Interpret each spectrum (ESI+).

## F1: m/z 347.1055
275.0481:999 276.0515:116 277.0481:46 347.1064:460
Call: C17H19N2O4S+; most likely C17H18N2O4S as [M+H]+. No structure assigned. tR 6.4 min.
Ranked candidates for C17H18N2O4S [M+H]+: COC(=O)c1sc(-c2ccc(OCC(C)(C)O)c(C#N)c2)nc1C (in silico) (0.06) | COC(=O)c1sc(-c2ccc(OCC(C)CO)c(C#N)c2)nc1C (in silico) (0.06) | other (0.88)

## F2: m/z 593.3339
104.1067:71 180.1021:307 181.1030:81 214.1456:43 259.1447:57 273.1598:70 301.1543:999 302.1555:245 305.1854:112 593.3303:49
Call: The ion is C33H45N4O6+. Class: Tetrapyrroles and derivatives. tR 8.0 min.

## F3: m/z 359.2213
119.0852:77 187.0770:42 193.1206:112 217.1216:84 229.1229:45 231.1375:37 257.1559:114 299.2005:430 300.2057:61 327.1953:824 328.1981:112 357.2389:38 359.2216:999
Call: C22H31O4+; most likely C22H30O4 as [M+H]+. No structure assigned. tR 9.2 min.
Ranked candidates for C22H30O4 [M+H]+: CCCCCc1cc(O)c2c(c1)OC(C)(C)C1=CCCC(C(=O)OC)C12 (0.10) | C=C(C(=O)OC)C1CCC(C)=CC1c1c(O)cc(CCCCC)cc1O (0.07) | CCCCCc1cc(O)c2c(c1)OC(C)(C)C1CCC(C(=O)OC)=CC21 (in silico) (0.05) | other (0.78)

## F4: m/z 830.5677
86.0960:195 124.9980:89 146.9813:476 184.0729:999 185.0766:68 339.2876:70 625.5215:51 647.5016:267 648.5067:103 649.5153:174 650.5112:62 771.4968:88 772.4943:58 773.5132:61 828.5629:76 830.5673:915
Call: The ion is C46H82NNaO8P+. tR 11.4 min.

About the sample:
Sample origin: Homo sapiens
Mass spectrometer: maXis 4G
Study design: Blood plasma from a twin cohort with healthy individuals and patients with liver cirrhosis (NAFLD), plus mouse samples from germ-free and specific-pathogen-free animals, profiled by untargeted LC-MS metabolomics. The design supports comparing cirrhosis with healthy plasma.
Preparation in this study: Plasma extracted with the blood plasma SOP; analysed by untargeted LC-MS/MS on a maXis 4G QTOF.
Sample metadata: clinical group: healthy; material: blood plasma
Dataset: Nobel twin study blood plasma
